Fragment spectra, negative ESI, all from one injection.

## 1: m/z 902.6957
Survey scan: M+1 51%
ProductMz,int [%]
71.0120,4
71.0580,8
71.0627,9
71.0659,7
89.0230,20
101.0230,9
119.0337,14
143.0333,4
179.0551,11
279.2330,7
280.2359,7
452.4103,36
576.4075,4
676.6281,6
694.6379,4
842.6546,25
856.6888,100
The ion is C50H96NO12-. Eluted at 21.8 min. Collision energy 21.5.
Peaks: 179.0551 = C6H11O6-; 279.2330 = C18H31O2-; 452.4103 = C28H54NO3-; 856.6888 = C49H94NO10- loss of CH2O2

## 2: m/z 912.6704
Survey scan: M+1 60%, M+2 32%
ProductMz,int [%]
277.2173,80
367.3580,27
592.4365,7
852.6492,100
[M+HCOO]- of PC 18:3_24:0, C50H94NO8P (rule-based lipid annotation). Eluted at 21.8 min. Collision energy 21.5.
Peaks: 277.2173 = C18H29O2-; 367.3580 = C24H47O2-; 592.4365 = C31H63NO7P-; 852.6492 = C49H91NO8P- loss of C2H4O2

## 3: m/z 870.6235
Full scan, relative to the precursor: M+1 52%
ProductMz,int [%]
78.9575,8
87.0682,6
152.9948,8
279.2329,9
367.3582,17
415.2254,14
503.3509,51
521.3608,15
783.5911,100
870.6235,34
C48H89NO10P-; most likely C48H90NO10P as [M-H]-. No structure assigned. Class: Glycerophospholipids. Eluted at 22.0 min. Collision energy 21.5.
Peaks: 279.2329 = C18H31O2-; 367.3582 = C24H47O2-; 415.2254 = C21H36O6P-; 503.3509 = C27H52O6P-; 521.3608 = C27H54O7P-; 783.5911 = C45H84O8P- loss of C3H5NO2; 870.6235 = C48H89NO10P- (precursor)

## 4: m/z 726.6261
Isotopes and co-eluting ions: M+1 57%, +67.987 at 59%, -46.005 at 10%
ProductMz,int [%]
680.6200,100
The ion is C43H84NO7-. Class: Sphingolipids. Eluted at 22.0 min. Collision energy 21.5.
Peaks: 680.6200 = C42H82NO5- loss of CH2O2

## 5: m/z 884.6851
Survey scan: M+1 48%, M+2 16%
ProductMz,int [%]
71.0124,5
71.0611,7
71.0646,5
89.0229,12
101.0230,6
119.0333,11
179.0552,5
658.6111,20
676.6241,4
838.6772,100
The ion is C50H94NO11-. Class: Sphingolipids. Eluted at 22.1 min. Collision energy 21.5.
Peaks: 179.0552 = C6H11O6-; 676.6241 = C43H82NO4-; 838.6772 = C49H92NO9- loss of CH2O2

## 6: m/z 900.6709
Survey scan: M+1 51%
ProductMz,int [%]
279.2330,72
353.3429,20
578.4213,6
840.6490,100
PC 18:2_23:0, C49H94NO8P, [M+HCOO]-; phosphatidylcholine by its class-specific fragments. Chain lengths come from the fragments; sn-positions and double-bond positions are open. Eluted at 22.2 min. Collision energy 21.5.
Peaks: 279.2330 = C18H31O2-; 353.3429 = C23H45O2-; 840.6490 = C48H91NO8P- loss of C2H4O2

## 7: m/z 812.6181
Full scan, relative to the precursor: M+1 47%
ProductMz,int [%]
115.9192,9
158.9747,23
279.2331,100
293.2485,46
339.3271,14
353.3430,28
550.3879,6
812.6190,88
C46H87NO8P-; most likely C46H88NO8P as [M-H]-. No structure assigned. Class: Glycerophospholipids. Eluted at 22.2 min. Collision energy 21.5.
Peaks: 279.2331 = C18H31O2-; 293.2485 = C19H33O2-; 339.3271 = C22H43O2-; 353.3430 = C23H45O2-; 550.3879 = C28H57NO7P-; 812.6190 = C46H87NO8P- (precursor)

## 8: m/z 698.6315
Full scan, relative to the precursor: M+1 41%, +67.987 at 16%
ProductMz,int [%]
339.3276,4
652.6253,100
The ion is C42H84NO6-. Class: Sphingolipids. Eluted at 22.3 min. Collision energy 21.5.
Peaks: 339.3276 = C22H43O2-; 652.6253 = C41H82NO4- loss of CH2O2

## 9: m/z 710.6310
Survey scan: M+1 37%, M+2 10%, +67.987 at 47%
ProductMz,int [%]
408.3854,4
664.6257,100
The ion is C43H84NO6-. Class: Sphingolipids. Eluted at 22.4 min. Collision energy 21.5.
Peaks: 408.3854 = C26H50NO2-; 664.6257 = C42H82NO4- loss of CH2O2

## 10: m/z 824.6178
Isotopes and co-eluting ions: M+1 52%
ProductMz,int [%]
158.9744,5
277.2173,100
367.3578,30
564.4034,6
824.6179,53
Lipid: PE 18:3_24:0 (C47H88NO8P, [M-H]-). Eluted at 22.5 min. Collision energy 21.5.
Peaks: 277.2173 = C18H29O2-; 367.3578 = C24H47O2-; 564.4034 = C29H59NO7P-; 824.6179 = C47H87NO8P- (precursor)

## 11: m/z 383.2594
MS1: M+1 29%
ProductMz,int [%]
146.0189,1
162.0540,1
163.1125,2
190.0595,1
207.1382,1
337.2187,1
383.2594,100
C25H35O3-; most likely C25H36O3 as [M-H]-. No structure assigned. Class: Benzene and substituted derivatives. Eluted at 22.6 min. Collision energy 21.5.
Peaks: 163.1125 = C11H15O-; 207.1382 = C13H19O2- loss of C12H16O; 383.2594 = C25H35O3- (precursor)

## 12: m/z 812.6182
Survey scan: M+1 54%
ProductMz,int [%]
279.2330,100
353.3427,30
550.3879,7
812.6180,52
Level 3: PE 18:2_23:0 | C46H88NO8P | [M-H]-. Double-bond positions are not determined. Eluted at 22.6 min. Collision energy 21.5.
Peaks: 279.2330 = C18H31O2-; 353.3427 = C23H45O2-; 550.3879 = C28H57NO7P-; 812.6180 = C46H87NO8P- (precursor)

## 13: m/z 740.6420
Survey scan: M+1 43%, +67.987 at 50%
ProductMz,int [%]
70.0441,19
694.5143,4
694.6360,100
The ion is C44H86NO7-. Class: Sphingolipids. Eluted at 22.8 min. Collision energy 21.5.
Peaks: 694.6360 = C43H84NO5- loss of CH2O2

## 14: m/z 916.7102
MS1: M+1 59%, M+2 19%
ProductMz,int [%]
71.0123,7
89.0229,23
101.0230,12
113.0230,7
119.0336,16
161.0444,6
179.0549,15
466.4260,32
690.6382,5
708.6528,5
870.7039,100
The ion is C51H98NO12-. Class: Sphingolipids. Eluted at 22.8 min. Collision energy 21.5.
Peaks: 466.4260 = C29H56NO3-; 708.6528 = C44H86NO5-; 870.7039 = C50H96NO10- loss of CH2O2

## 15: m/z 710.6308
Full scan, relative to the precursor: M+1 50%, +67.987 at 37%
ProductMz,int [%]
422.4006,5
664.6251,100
The ion is C43H84NO6-. Class: Sphingolipids. Eluted at 22.9 min. Collision energy 21.5.
Peaks: 422.4006 = C27H52NO2-; 664.6251 = C42H82NO4- loss of CH2O2

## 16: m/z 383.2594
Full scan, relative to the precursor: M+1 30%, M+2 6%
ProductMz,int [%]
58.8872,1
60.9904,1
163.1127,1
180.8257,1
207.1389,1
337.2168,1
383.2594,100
C25H35O3-; most likely C25H36O3 as [M-H]-. No structure assigned. Class: Benzene and substituted derivatives. Eluted at 23.0 min. Collision energy 21.5.
Peaks: 163.1127 = C11H15O-; 207.1389 = C13H19O2- loss of C12H16O; 337.2168 = C23H29O2- loss of C2H6O; 383.2594 = C25H35O3- (precursor)

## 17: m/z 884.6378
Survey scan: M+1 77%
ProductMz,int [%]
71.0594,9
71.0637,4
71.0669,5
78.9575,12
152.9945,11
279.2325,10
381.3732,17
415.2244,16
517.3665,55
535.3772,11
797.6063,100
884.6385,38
C49H91NO10P-; most likely C49H92NO10P as [M-H]-. No structure assigned. Class: Glycerophospholipids. Eluted at 23.1 min. Collision energy 21.5.
Peaks: 279.2325 = C18H31O2-; 381.3732 = C25H49O2-; 415.2244 = C21H36O6P-; 517.3665 = C28H54O6P-; 535.3772 = C28H56O7P-; 797.6063 = C46H86O8P- loss of C3H5NO2; 884.6385 = C49H91NO10P- (precursor)

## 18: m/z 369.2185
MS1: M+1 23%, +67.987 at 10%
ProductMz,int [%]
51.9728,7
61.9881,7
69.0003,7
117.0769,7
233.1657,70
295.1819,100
Tentative composition C22H29N2O3-. Eluted at 23.1 min. Collision energy 21.5.
Peaks: 233.1657 = C14H21N2O- loss of C8H8O2; 295.1819 = C19H23N2O- loss of C3H6O2

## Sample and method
Sample origin: Solanum lycopersicum
Acquired on: Thermo Q Exactive Plus Orbitrap
Study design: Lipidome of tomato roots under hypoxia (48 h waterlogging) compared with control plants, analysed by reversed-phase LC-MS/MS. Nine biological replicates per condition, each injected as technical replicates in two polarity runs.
This injection: strain: Moneymaker; method: C30 reversed phase, negative mode; treatment: control (no waterlogging); extract: isopropanol/chloroform/methanol lipid extraction; material: roots
Data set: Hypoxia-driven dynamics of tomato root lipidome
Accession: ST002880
